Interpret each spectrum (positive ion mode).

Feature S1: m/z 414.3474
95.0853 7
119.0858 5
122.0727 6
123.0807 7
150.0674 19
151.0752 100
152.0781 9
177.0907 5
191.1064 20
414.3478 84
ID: No confident match or formula. Retention time: 534 s.

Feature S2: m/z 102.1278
57.0701 6 C4H9+ (loss of C2H7N)
58.0653 4 C3H8N+ (loss of C3H8)
60.0810 35 C3H10N+ (loss of C3H6)
72.0808 2 C4H10N+ (loss of C2H6)
74.0964 11 C4H12N+ (loss of C2H4)
102.1277 100 C6H16N+ (precursor)
ID: The ion is C6H16N+. Retention time: 542 s.

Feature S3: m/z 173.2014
55.0543 7 C4H7+
72.0807 13 C4H10N+
90.9033 4
100.1120 100 C6H14N+ (loss of C4H11N)
128.1434 53 C8H18N+ (loss of C2H7N)
149.9406 7
173.2006 4 C10H25N2+ (precursor)
ID: C10H25N2+; most likely C10H24N2 as [M+H]+. No structure assigned. Likely class: Organonitrogen compounds. Retention time: 574 s.

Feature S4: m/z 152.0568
95.8813 4
109.0512 6 C4H5N4+ (loss of HNCO)
110.0348 10 C4H4N3O+ (loss of CH2N2)
128.0466 5
135.0300 11 C5H3N4O+ (loss of NH3)
152.0567 100 C5H6N5O+ (precursor)
ID: The ion is C5H6N5O+. Retention time: 559 s.

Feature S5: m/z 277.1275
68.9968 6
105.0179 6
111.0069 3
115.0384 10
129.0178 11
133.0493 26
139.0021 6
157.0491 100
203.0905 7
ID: Unassigned. Retention time: 519 s.

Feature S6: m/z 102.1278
57.0701 3 C4H9+ (loss of C2H7N)
58.0654 5 C3H8N+ (loss of C3H8)
60.0810 11 C3H10N+ (loss of C3H6)
72.0808 2 C4H10N+ (loss of C2H6)
74.0964 14 C4H12N+ (loss of C2H4)
102.1278 100 C6H16N+ (precursor)
ID: The ion is C6H16N+. Retention time: 578 s.

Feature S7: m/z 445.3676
55.0545 10 C4H7+
57.0702 9 C4H9+
69.0700 30 C5H9+
83.0858 11 C6H11+
149.0963 11 C10H13O+
165.0910 100 C10H13O2+
177.0909 8 C11H13O2+
203.1054 9
205.1225 12 C13H17O2+
427.3528 22
ID: The ion is C29H49O3+. Retention time: 550 s.

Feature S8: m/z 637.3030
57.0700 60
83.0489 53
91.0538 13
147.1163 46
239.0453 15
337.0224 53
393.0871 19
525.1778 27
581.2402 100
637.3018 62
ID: Not annotated. Retention time: 510 s.

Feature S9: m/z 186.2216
57.0701 10 C4H9+
62.9291 3
74.0964 5 C4H12N+
112.8958 2
118.9671 2
119.9752 2
121.9660 5
128.1431 2 C8H18N+ (loss of C4H10)
130.1587 18 C8H20N+ (loss of C4H8)
186.2215 100 C12H28N+ (precursor)
ID: The ion is C12H28N+. Likely class: Organonitrogen compounds. Retention time: 537 s.

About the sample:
Organism or sample type: Mus musculus
Mass spectrometer: Q Exactive
Material: feces
Method: Q Exactive
Strain: C57BL/6J
Study: Hyperglycemic Gut Antibiotic Resilience
Repository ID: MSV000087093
